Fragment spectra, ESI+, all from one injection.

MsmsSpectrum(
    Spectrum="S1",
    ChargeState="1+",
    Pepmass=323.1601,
    peakList=[(84.045, 0.204), (116.071, 0.025, "C5H10NO2+"), (120.081, 1.000, "C8H10N+"), (121.065, 0.064, "C8H9O+"), (131.049, 0.037, "C9H7O+ (loss of C7H16N2O4)"), (144.066, 0.083, "C6H10NO3+ (loss of C10H13NO2)"), (163.075, 0.064, "C10H11O2+ (loss of C6H12N2O3)"), (180.102, 0.643, "C10H14NO2+ (loss of C6H9NO3)"), (186.091, 0.048), (246.112, 0.055), (306.133, 0.064), (323.159, 0.045, "C16H23N2O5+ (precursor)")]
)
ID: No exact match. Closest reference: 3-amino-4-((1-methoxy-1-oxo-3-phenylpropan-2-yl)amino)-2-oxobutanoic acid pentanoyl chloride, CCCCC(=O)NC(CNC(Cc1ccccc1)C(=O)OC)C(=O)C(=O)O ([M+H]+ 379.1864), shifted by -56.0262 (-C3H4O). Likely C16H22N2O5, observed as [M+H]+. The scaffold is a hypothesis. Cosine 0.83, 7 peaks. Elutes at 278 s.

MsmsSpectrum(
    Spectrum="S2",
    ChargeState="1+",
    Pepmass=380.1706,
    peakList=[(83.050, 0.022), (86.097, 0.032), (95.050, 0.021), (120.081, 0.027), (180.102, 0.042, "C10H14NO2+"), (214.087, 0.028), (229.122, 0.020), (232.097, 0.024), (246.114, 0.031), (256.097, 0.041), (260.093, 0.024), (260.128, 0.033), (274.108, 0.398, "C15H16NO4+ (loss of C4H10O3)"), (274.140, 0.021), (284.130, 0.034), (288.089, 0.031), (288.123, 0.212, "C16H18NO4+ (loss of C3H8O3)"), (302.106, 0.038), (302.140, 0.031), (306.104, 0.020), (306.135, 0.029), (316.118, 1.000, "C17H18NO5+ (loss of C2H8O2)"), (316.152, 0.026), (318.134, 0.023), (320.115, 0.054), (320.151, 0.033), (330.098, 0.022), (330.134, 0.028), (334.129, 0.042, "C17H20NO6+ (loss of C2H6O)"), (344.152, 0.023), (348.107, 0.080), (348.144, 0.280, "C18H22NO6+ (loss of CH4O)"), (362.124, 0.043), (362.159, 0.066), (362.197, 0.021), (380.171, 0.816, "C19H26NO7+ (precursor)")]
)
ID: Composition C19H26NO7+; not identified further. Elutes at 283 s.

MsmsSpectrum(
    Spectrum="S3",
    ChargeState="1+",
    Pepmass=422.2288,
    peakList=[(72.081, 0.369, "C4H10N+"), (84.045, 0.146, "C4H6NO+"), (95.050, 0.040), (109.065, 0.036), (116.071, 0.243, "C5H10NO2+"), (120.081, 0.854, "C8H10N+"), (144.066, 0.360, "C6H10NO3+"), (153.056, 0.035), (158.081, 0.083, "C7H12NO3+"), (159.065, 0.048, "C7H11O4+"), (176.092, 1.000, "C7H14NO4+"), (219.149, 0.448, "C13H19N2O+"), (242.082, 0.034), (247.144, 0.119, "C14H19N2O2+ (loss of C7H13NO4)"), (270.116, 0.031), (275.159, 0.045), (284.094, 0.035), (298.149, 0.034), (302.104, 0.048), (312.126, 0.047), (316.121, 0.034), (323.160, 0.047), (330.099, 0.045), (330.136, 0.051), (344.116, 0.070), (344.154, 0.045), (358.131, 0.047), (362.125, 0.068), (362.165, 0.054), (372.146, 0.054), (376.141, 0.053), (390.113, 0.108), (390.164, 0.117), (404.134, 0.064), (404.176, 0.094), (405.159, 0.033)]
)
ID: Ion C21H32N3O6+, likely [M+H]+ of C21H31N3O6; structure open. Elutes at 298 s.

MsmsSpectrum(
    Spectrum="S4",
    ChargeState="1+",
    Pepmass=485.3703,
    peakList=[(53.930, 0.053), (69.071, 0.020, "C5H9+"), (70.066, 0.049, "C4H8N+"), (83.050, 0.023, "C5H7O+"), (86.097, 0.049, "C5H12N+"), (96.081, 0.058, "C6H10N+"), (97.065, 0.021, "C6H9O+"), (109.065, 0.025, "C7H9O+"), (113.108, 0.018, "C6H13N2+"), (114.092, 0.234, "C6H12NO+"), (121.065, 0.017, "C8H9O+"), (129.091, 0.028, "C7H13O2+"), (146.118, 0.059, "C7H16NO2+"), (177.092, 0.020, "C11H13O2+"), (201.091, 0.017, "C13H13O2+"), (209.165, 0.083, "C12H21N2O+"), (227.107, 0.019, "C15H15O2+"), (227.175, 0.097, "C12H23N2O2+"), (229.155, 0.017, "C11H21N2O3+"), (241.192, 0.022, "C13H25N2O2+"), (242.175, 0.188, "C13H24NO3+"), (259.202, 0.100, "C13H27N2O3+"), (273.146, 0.023, "C12H21N2O5+"), (318.244, 0.026), (322.249, 0.048, "C18H32N3O2+ (loss of C7H17NO3)"), (340.261, 0.023, "C18H34N3O3+ (loss of C7H15NO2)"), (354.276, 0.027, "C19H36N3O3+ (loss of C6H13NO2)"), (355.260, 0.080, "C19H35N2O4+ (loss of C6H14N2O)"), (372.286, 0.171, "C19H38N3O4+ (loss of C6H11NO)"), (403.141, 0.019), (407.136, 0.024), (453.151, 0.025), (467.166, 0.023), (467.359, 0.054, "C25H47N4O4+ (loss of H2O)"), (468.345, 0.029, "C25H46N3O5+ (loss of NH3)"), (485.371, 1.000, "C25H49N4O5+ (precursor)")]
)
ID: Ion C25H49N4O5+, likely [M+H]+ of C25H48N4O5; structure open. Elutes at 288 s.
Ranked candidates for C25H48N4O5 [M+H]+: COC(=O)CCCCCNC(=O)CCCCCNC(=O)CCCCCNC(=O)CCCCCN (in silico) 0.13; not listed 0.87

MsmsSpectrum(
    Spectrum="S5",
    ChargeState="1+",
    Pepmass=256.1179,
    peakList=[(55.018, 0.025), (56.965, 0.030), (58.066, 0.054, "C3H8N+ (loss of C9H10O5)"), (70.066, 0.065, "C4H8N+ (loss of C8H10O5)"), (84.081, 0.034), (85.089, 0.025), (86.097, 0.069, "C5H12N+ (loss of C7H6O5)"), (93.070, 0.063, "C7H9+ (loss of C5H9NO5)"), (95.085, 0.027), (107.086, 0.056, "C8H11+ (loss of C4H7NO5)"), (111.045, 0.048, "C6H7O2+ (loss of C6H11NO3)"), (112.047, 0.032), (121.065, 0.026), (122.060, 0.040), (124.075, 0.025), (133.101, 0.040), (136.076, 0.103, "C8H10NO+ (loss of C4H8O4)"), (150.054, 0.035), (150.091, 0.036), (151.075, 0.027), (154.086, 0.031), (164.070, 0.107), (168.100, 0.057), (178.086, 0.034), (179.070, 0.032), (182.081, 0.086, "C9H12NO3+ (loss of C3H6O2)"), (182.118, 0.030), (192.066, 0.298, "C10H10NO3+ (loss of C2H8O2)"), (196.097, 0.397, "C10H14NO3+ (loss of C2H4O2)"), (210.112, 0.054), (224.092, 1.000, "C11H14NO4+ (loss of CH4O)"), (224.128, 0.041), (238.106, 0.037), (238.142, 0.048), (238.180, 0.031), (256.116, 0.091, "C12H18NO5+ (precursor)")]
)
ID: Ion C12H18NO5+, likely [M+H]+ of C12H17NO5; structure open. Elutes at 286 s.
Ranked candidates for C12H17NO5 [M+H]+: COC(=O)CCC1(C)C=C(CC(=O)OC)NC1=O 0.08; COC(=O)C=C1CNC(=O)C1(C)CCC(=O)OC 0.06; COC(=O)CCC1C(=O)NC2(C)OC(=O)CC12C 0.04; not listed 0.82

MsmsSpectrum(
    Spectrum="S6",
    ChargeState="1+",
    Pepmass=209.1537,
    peakList=[(69.034, 0.142, "C4H5O+ (loss of C9H16O)"), (71.050, 0.522, "C4H7O+ (loss of C9H14O)"), (81.071, 0.145, "C6H9+ (loss of C7H12O2)"), (85.065, 0.136, "C5H9O+ (loss of C8H12O)"), (93.070, 0.281, "C7H9+ (loss of C6H12O2)"), (95.050, 0.105, "C6H7O+ (loss of C7H14O)"), (95.086, 0.147, "C7H11+ (loss of C6H10O2)"), (99.045, 0.392, "C5H7O2+ (loss of C8H14)"), (99.081, 0.148, "C6H11O+ (loss of C7H10O)"), (105.070, 0.169, "C8H9+ (loss of C5H12O2)"), (107.086, 0.299, "C8H11+ (loss of C5H10O2)"), (109.065, 0.175, "C7H9O+ (loss of C6H12O)"), (109.102, 0.202, "C8H13+ (loss of C5H8O2)"), (111.081, 0.116, "C7H11O+ (loss of C6H10O)"), (119.086, 0.149, "C9H11+ (loss of C4H10O2)"), (121.065, 0.209, "C8H9O+ (loss of C5H12O)"), (121.101, 0.274, "C9H13+ (loss of C4H8O2)"), (123.081, 0.994, "C8H11O+ (loss of C5H10O)"), (131.086, 0.164, "C10H11+ (loss of C3H10O2)"), (133.101, 0.376, "C10H13+ (loss of C3H8O2)"), (135.081, 0.333, "C9H11O+ (loss of C4H10O)"), (149.060, 0.266), (149.096, 0.387, "C10H13O+ (loss of C3H8O)"), (149.133, 0.195, "C11H17+ (loss of C2H4O2)"), (151.112, 1.000, "C10H15O+ (loss of C3H6O)"), (153.091, 0.099, "C9H13O2+ (loss of C4H8)"), (163.076, 0.156), (163.112, 0.097, "C11H15O+ (loss of C2H6O)"), (167.143, 0.124, "C11H19O+ (loss of C2H2O)"), (173.133, 0.201, "C13H17+ (loss of 2 H2O)"), (177.091, 0.110), (181.086, 0.119), (191.106, 0.118), (191.143, 0.248, "C13H19O+ (loss of H2O)"), (192.102, 0.108), (209.154, 0.434, "C13H21O2+ (precursor)")]
)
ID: Composition C13H21O2+; not identified further. Elutes at 294 s.

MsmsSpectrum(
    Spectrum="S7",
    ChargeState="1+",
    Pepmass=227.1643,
    peakList=[(69.034, 0.214, "C4H5O+ (loss of C9H18O2)"), (71.050, 0.191, "C4H7O+ (loss of C9H16O2)"), (81.070, 0.086, "C6H9+ (loss of C7H14O3)"), (85.065, 0.085, "C5H9O+ (loss of C8H14O2)"), (86.097, 0.112), (93.070, 0.125, "C7H9+ (loss of C6H14O3)"), (95.086, 0.119, "C7H11+ (loss of C6H12O3)"), (97.065, 0.084, "C6H9O+ (loss of C7H14O2)"), (99.045, 0.131, "C5H7O2+ (loss of C8H16O)"), (99.081, 0.126, "C6H11O+ (loss of C7H12O2)"), (107.086, 0.148, "C8H11+ (loss of C5H12O3)"), (109.065, 0.087, "C7H9O+ (loss of C6H14O2)"), (109.102, 0.295, "C8H13+ (loss of C5H10O3)"), (121.065, 0.078, "C8H9O+ (loss of C5H14O2)"), (121.101, 0.122, "C9H13+ (loss of C4H10O3)"), (123.081, 0.306, "C8H11O+ (loss of C5H12O2)"), (125.096, 1.000, "C8H13O+ (loss of C5H10O2)"), (127.076, 0.099, "C7H11O2+ (loss of C6H12O)"), (127.112, 0.111, "C8H15O+ (loss of C5H8O2)"), (133.101, 0.098, "C10H13+ (loss of C3H10O3)"), (135.081, 0.102), (149.060, 0.082), (149.096, 0.148, "C10H13O+ (loss of C3H10O2)"), (149.133, 0.075, "C11H17+ (loss of C2H6O3)"), (151.112, 0.375, "C10H15O+ (loss of C3H8O2)"), (153.054, 0.083), (153.091, 0.091, "C9H13O2+ (loss of C4H10O)"), (167.071, 0.252), (169.122, 0.082, "C10H17O2+ (loss of C3H6O)"), (177.091, 0.102), (185.067, 0.081), (191.143, 0.141, "C13H19O+ (loss of 2 H2O)"), (195.065, 0.083), (199.075, 0.083), (199.112, 0.116), (209.153, 0.284, "C13H21O2+ (loss of H2O)")]
)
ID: Level 4: C13H23O3+. Elutes at 295 s.

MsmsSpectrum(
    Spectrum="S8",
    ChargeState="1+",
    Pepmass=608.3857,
    peakList=[(87.045, 0.122, "C4H7O2+"), (89.060, 1.000, "C4H9O2+"), (107.071, 0.045), (131.070, 0.035), (133.086, 0.609, "C6H13O3+"), (175.097, 0.029), (177.112, 0.190, "C8H17O4+"), (221.138, 0.027, "C10H21O5+"), (591.359, 0.054)]
)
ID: Formula C26H54O14, ion [M+NH4]+. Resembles HO-PEG13-OH (C(COCCO)OCCOCCOCCOCCOCCOCCOCCOCCOCCOCCOCCO) but not peak for peak; possibly an isomer. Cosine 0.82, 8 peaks. Elutes at 281 s.

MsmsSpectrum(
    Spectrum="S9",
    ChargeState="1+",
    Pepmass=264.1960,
    peakList=[(58.066, 0.089, "C3H8N+"), (69.071, 0.031, "C5H9+ (loss of C11H17NO2)"), (91.055, 0.603, "C7H7+ (loss of C9H19NO2)"), (129.091, 0.035, "C7H13O2+ (loss of C9H13N)"), (172.133, 0.322, "C9H18NO2+ (loss of C7H8)"), (204.064, 0.013), (204.101, 0.029), (232.096, 0.024), (232.133, 0.028), (232.153, 0.021), (246.113, 0.014), (246.186, 0.019), (264.196, 1.000, "C16H26NO2+ (precursor)")]
)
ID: Ion C16H26NO2+, likely [M]+ of C16H26NO2; structure open. Elutes at 289 s.
Ranked candidates: COC(=O)CCCCC[N+](C)(C)Cc1ccccc1 as [M]+ (in silico) 0.21; methyl 6-[benzyl(ethyl)amino]hexanoate, CCN(CCCCCC(=O)OC)Cc1ccccc1 as [M+H]+ 0.09; not listed 0.70

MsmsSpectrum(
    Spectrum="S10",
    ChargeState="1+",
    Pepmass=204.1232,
    peakList=[(81.070, 0.031), (109.065, 0.130, "C7H9O+ (loss of C2H9NO3)"), (127.075, 0.026), (137.060, 1.000, "C8H9O2+ (loss of CH9NO2)"), (141.091, 0.022), (155.070, 0.047, "C8H11O3+ (loss of CH7NO)"), (169.086, 0.115, "C9H13O3+ (loss of H2O + NH3)"), (173.081, 0.131, "C8H13O4+ (loss of CH5N)"), (187.097, 0.191, "C9H15O4+ (loss of NH3)")]
)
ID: Composition C9H18NO4+; not identified further. Elutes at 281 s.

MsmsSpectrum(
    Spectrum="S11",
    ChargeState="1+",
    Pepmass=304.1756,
    peakList=[(81.070, 0.076, "C6H9+"), (84.045, 0.042, "C4H6NO+"), (87.045, 0.043, "C4H7O2+"), (93.070, 0.021), (95.086, 0.540, "C7H11+"), (98.060, 0.073, "C5H8NO+"), (98.097, 0.270, "C6H12N+"), (99.081, 0.025), (102.055, 0.060, "C4H8NO2+"), (107.049, 0.238, "C7H7O+ (loss of C7H19NO5)"), (112.112, 0.109, "C7H14N+ (loss of C7H12O6)"), (115.039, 0.319, "C5H7O3+ (loss of C9H19NO3)"), (123.081, 0.248, "C8H11O+ (loss of C6H15NO5)"), (133.065, 0.057, "C9H9O+ (loss of C5H17NO5)"), (140.107, 0.459, "C8H14NO+ (loss of C6H12O5)"), (147.080, 0.026), (147.117, 0.036), (155.107, 0.296, "C9H15O2+ (loss of C5H11NO4)"), (158.117, 0.045, "C8H16NO2+ (loss of C6H10O4)"), (172.133, 1.000, "C9H18NO2+ (loss of C5H8O4)"), (181.122, 0.021), (187.112, 0.094, "C13H15O+ (loss of CH11NO5)"), (190.144, 0.061, "C9H20NO3+ (loss of C5H6O3)"), (244.095, 0.036), (258.116, 0.030), (260.127, 0.026), (272.092, 0.028), (272.152, 0.036), (286.108, 0.022), (286.165, 0.044), (287.164, 0.023)]
)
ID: Ion C14H26NO6+, likely [M+H]+ of C14H25NO6; structure open. Elutes at 289 s.

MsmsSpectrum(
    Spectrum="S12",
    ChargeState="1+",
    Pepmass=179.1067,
    peakList=[(56.966, 0.014), (59.050, 0.011), (67.055, 0.010), (79.055, 0.018, "C6H7+ (loss of C5H8O2)"), (81.070, 0.020, "C6H9+ (loss of C5H6O2)"), (91.055, 0.046, "C7H7+ (loss of C4H8O2)"), (93.070, 0.087, "C7H9+ (loss of C4H6O2)"), (95.050, 0.027, "C6H7O+ (loss of C5H8O)"), (95.086, 0.015), (105.070, 0.090, "C8H9+ (loss of C3H6O2)"), (107.086, 0.227, "C8H11+ (loss of C3H4O2)"), (109.065, 0.031, "C7H9O+ (loss of C4H6O)"), (109.102, 0.023, "C8H13+ (loss of C3H2O2)"), (119.049, 0.031, "C8H7O+ (loss of C3H8O)"), (119.086, 0.075, "C9H11+ (loss of C2H4O2)"), (121.065, 0.044, "C8H9O+ (loss of C3H6O)"), (123.044, 0.020, "C7H7O2+ (loss of C4H8)"), (123.081, 0.018, "C8H11O+ (loss of C3H4O)"), (123.092, 0.009), (123.117, 0.017), (131.086, 0.009), (133.065, 0.021, "C9H9O+ (loss of C2H6O)"), (133.101, 0.419, "C10H13+ (loss of CH2O2)"), (135.081, 0.013), (135.117, 0.028, "C10H15+ (loss of CO2)"), (136.046, 0.011), (137.060, 0.041, "C8H9O2+ (loss of C3H6)"), (137.096, 0.031, "C9H13O+ (loss of C2H2O)"), (143.086, 0.010), (147.044, 0.009), (151.076, 0.027, "C9H11O2+ (loss of C2H4)"), (151.112, 0.036, "C10H15O+ (loss of CO)"), (161.060, 0.015), (161.096, 0.229, "C11H13O+ (loss of H2O)"), (179.107, 1.000, "C11H15O2+ (precursor)")]
)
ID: Composition C11H15O2+; not identified further. Elutes at 297 s.

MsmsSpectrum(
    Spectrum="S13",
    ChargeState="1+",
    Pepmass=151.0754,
    peakList=[(55.019, 0.058, "C3H3O+ (loss of C6H8O)"), (67.055, 0.095, "C5H7+ (loss of C4H4O2)"), (68.983, 0.024), (69.034, 0.025), (79.055, 0.116, "C6H7+ (loss of C3H4O2)"), (81.034, 0.918, "C5H5O+ (loss of C4H6O)"), (81.070, 0.146, "C6H9+ (loss of C3H2O2)"), (82.014, 0.025), (85.029, 0.027), (86.993, 0.042), (91.055, 0.127, "C7H7+ (loss of C2H4O2)"), (93.070, 0.064, "C7H9+ (loss of C2H2O2)"), (95.050, 0.210, "C6H7O+ (loss of C3H4O)"), (95.086, 0.224, "C7H11+ (loss of C2O2)"), (100.025, 0.163), (105.004, 0.087), (105.034, 0.024), (105.070, 0.336, "C8H9+ (loss of CH2O2)"), (106.037, 0.039), (107.049, 0.023), (107.086, 0.057, "C8H11+ (loss of CO2)"), (109.065, 0.345, "C7H9O+ (loss of C2H2O)"), (109.102, 0.049), (118.035, 0.149), (119.050, 0.048, "C8H7O+ (loss of CH4O)"), (123.014, 0.048), (123.045, 0.052, "C7H7O2+ (loss of C2H4)"), (123.081, 0.410, "C8H11O+ (loss of CO)"), (123.117, 0.039), (124.076, 0.075), (128.019, 0.398), (133.065, 0.161, "C9H9O+ (loss of H2O)"), (133.101, 0.032), (137.042, 0.136), (146.030, 0.203), (151.076, 1.000, "C9H11O2+ (precursor)")]
)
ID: Composition C9H11O2+; not identified further. Elutes at 280 s.

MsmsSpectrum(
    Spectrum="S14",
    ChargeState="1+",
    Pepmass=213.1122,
    peakList=[(67.055, 0.027), (79.055, 0.037), (81.070, 0.023), (83.050, 0.055, "C5H7O+ (loss of C6H10O3)"), (85.029, 0.024), (85.065, 0.021), (91.055, 0.040, "C7H7+ (loss of C4H10O4)"), (93.070, 0.073, "C7H9+ (loss of C4H8O4)"), (95.050, 0.161, "C6H7O+ (loss of C5H10O3)"), (95.086, 0.020), (97.065, 0.022), (105.070, 0.034), (107.086, 0.295, "C8H11+ (loss of C3H6O4)"), (109.065, 0.038), (111.044, 0.053, "C6H7O2+ (loss of C5H10O2)"), (111.081, 0.043, "C7H11O+ (loss of C4H6O3)"), (117.070, 0.106, "C9H9+ (loss of C2H8O4)"), (121.065, 0.032), (121.101, 0.038), (125.060, 0.032), (131.086, 0.169, "C10H11+ (loss of CH6O4)"), (135.081, 0.183, "C9H11O+ (loss of C2H6O3)"), (139.076, 0.032), (149.096, 0.340, "C10H13O+ (loss of CH2O2 + H2O)"), (153.055, 0.062, "C8H9O3+ (loss of C3H8O)"), (153.091, 0.074, "C9H13O2+ (loss of C2H4O2)"), (157.101, 0.028), (159.081, 0.237, "C11H11O+ (loss of 3 H2O)"), (163.075, 0.074, "C10H11O2+ (loss of CH6O2)"), (167.107, 0.110, "C10H15O2+ (loss of CH2O2)"), (177.091, 1.000, "C11H13O2+ (loss of 2 H2O)"), (181.086, 0.089, "C10H13O3+ (loss of CH4O)"), (185.096, 0.047), (195.102, 0.319, "C11H15O3+ (loss of H2O)"), (213.112, 0.170, "C11H17O4+ (precursor)")]
)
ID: Ion C11H17O4+, likely [M+H]+ of C11H16O4; structure open. Elutes at 278 s.

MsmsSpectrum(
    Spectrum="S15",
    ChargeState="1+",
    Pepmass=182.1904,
    peakList=[(55.055, 0.025, "C4H7+ (loss of C8H17N)"), (69.070, 0.006), (83.086, 0.109, "C6H11+ (loss of C6H13N)"), (94.065, 0.006), (100.112, 0.167, "C6H14N+ (loss of C6H10)"), (122.060, 0.033), (122.068, 0.009), (122.105, 0.010), (136.075, 0.007), (140.070, 0.012), (150.054, 0.014), (154.086, 0.019), (164.070, 0.005), (164.106, 0.010), (182.190, 1.000, "C12H24N+ (precursor)")]
)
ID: Composition C12H24N+; not identified further. Elutes at 285 s.

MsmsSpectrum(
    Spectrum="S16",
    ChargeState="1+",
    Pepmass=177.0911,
    peakList=[(55.019, 0.028, "C3H3O+ (loss of C8H10O)"), (67.055, 0.022, "C5H7+ (loss of C6H6O2)"), (69.034, 0.027, "C4H5O+ (loss of C7H8O)"), (79.055, 0.053, "C6H7+ (loss of C5H6O2)"), (83.050, 0.053, "C5H7O+ (loss of C6H6O)"), (91.055, 0.099, "C7H7+ (loss of C4H6O2)"), (93.070, 0.128, "C7H9+ (loss of C4H4O2)"), (95.050, 0.217, "C6H7O+ (loss of C5H6O)"), (103.055, 0.028, "C8H7+ (loss of C3H6O2)"), (105.070, 0.110, "C8H9+ (loss of C3H4O2)"), (107.050, 0.039, "C7H7O+ (loss of C4H6O)"), (107.086, 0.110, "C8H11+ (loss of C3H2O2)"), (109.065, 0.017, "C7H9O+ (loss of C4H4O)"), (117.034, 0.023, "C8H5O+ (loss of C3H8O)"), (117.070, 0.222, "C9H9+ (loss of C2H4O2)"), (119.086, 0.039, "C9H11+ (loss of C2H2O2)"), (121.065, 0.107, "C8H9O+ (loss of C3H4O)"), (121.101, 0.089, "C9H13+ (loss of C2O2)"), (129.070, 0.016, "C10H9+ (loss of CH4O2)"), (131.049, 0.033, "C9H7O+ (loss of C2H6O)"), (131.086, 0.321, "C10H11+ (loss of CH2O2)"), (133.065, 0.033, "C9H9O+ (loss of C2H4O)"), (133.101, 0.040, "C10H13+ (loss of CO2)"), (135.044, 0.036, "C8H7O2+ (loss of C3H6)"), (135.081, 0.135, "C9H11O+ (loss of C2H2O)"), (135.117, 0.032), (145.029, 0.083), (145.065, 0.037, "C10H9O+ (loss of CH4O)"), (147.081, 0.017, "C10H11O+ (loss of CH2O)"), (149.023, 0.041), (149.060, 0.154, "C9H9O2+ (loss of C2H4)"), (149.096, 0.245, "C10H13O+ (loss of CO)"), (159.045, 0.027), (159.081, 0.399, "C11H11O+ (loss of H2O)"), (159.117, 0.049), (177.091, 1.000, "C11H13O2+ (precursor)")]
)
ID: Composition C11H13O2+; not identified further. Elutes at 288 s.

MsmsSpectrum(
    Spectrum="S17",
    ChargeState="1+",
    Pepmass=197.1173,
    peakList=[(79.055, 0.022, "C6H7+ (loss of C5H10O3)"), (81.070, 0.044, "C6H9+ (loss of C5H8O3)"), (91.055, 0.047, "C7H7+ (loss of C4H10O3)"), (93.070, 0.137, "C7H9+ (loss of C4H8O3)"), (95.050, 0.060, "C6H7O+ (loss of C5H10O2)"), (95.086, 0.034, "C7H11+ (loss of C4H6O3)"), (105.070, 0.065, "C8H9+ (loss of C3H8O3)"), (107.086, 0.478, "C8H11+ (loss of C3H6O3)"), (109.065, 0.112, "C7H9O+ (loss of C4H8O2)"), (109.102, 0.058, "C8H13+ (loss of C3H4O3)"), (119.086, 0.066, "C9H11+ (loss of C2H6O3)"), (121.065, 0.042, "C8H9O+ (loss of C3H8O2)"), (123.044, 0.049, "C7H7O2+ (loss of C4H10O)"), (123.081, 0.066, "C8H11O+ (loss of C3H6O2)"), (123.117, 0.027, "C9H15+ (loss of C2H2O3)"), (133.101, 0.398, "C10H13+ (loss of CH2O2 + H2O)"), (135.117, 0.499, "C10H15+ (loss of CH2O3)"), (137.060, 0.184, "C8H9O2+ (loss of C3H8O)"), (137.096, 0.105, "C9H13O+ (loss of C2H4O2)"), (141.038, 0.028), (151.076, 0.053, "C9H11O2+ (loss of C2H6O)"), (151.112, 0.073, "C10H15O+ (loss of CH2O2)"), (155.071, 0.022), (161.096, 0.307, "C11H13O+ (loss of 2 H2O)"), (165.055, 0.070), (169.101, 0.041), (179.071, 0.034), (179.107, 1.000, "C11H15O2+ (loss of H2O)"), (197.117, 0.817, "C11H17O3+ (precursor)")]
)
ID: Putatively Loliolide (C11H16O3, [M+H]+): C1(C)(C)CC(O)CC2(C)OC(=O)C=C12. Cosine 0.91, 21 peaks. Elutes at 279 s.

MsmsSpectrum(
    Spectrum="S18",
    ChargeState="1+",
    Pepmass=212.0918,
    peakList=[(81.070, 0.057, "C6H9+ (loss of C4H5NO4)"), (88.040, 0.030), (109.065, 0.037), (124.076, 0.392, "C7H10NO+ (loss of C3H4O3)"), (141.091, 0.039), (152.070, 0.134, "C8H10NO2+ (loss of C2H4O2)"), (156.102, 0.234, "C8H14NO2+ (loss of C2O2)"), (184.097, 1.000, "C9H14NO3+ (loss of CO)"), (212.092, 0.487, "C10H14NO4+ (precursor)")]
)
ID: Composition C10H14NO4+; not identified further. Elutes at 287 s.

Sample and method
Source given for the study: dissolved organic matter
MS platform: Q Exactive Plus
Preparation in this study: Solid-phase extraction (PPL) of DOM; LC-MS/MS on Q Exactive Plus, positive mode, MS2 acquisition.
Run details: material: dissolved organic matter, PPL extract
Data set: NIOZ data for DOM interlaboratory study
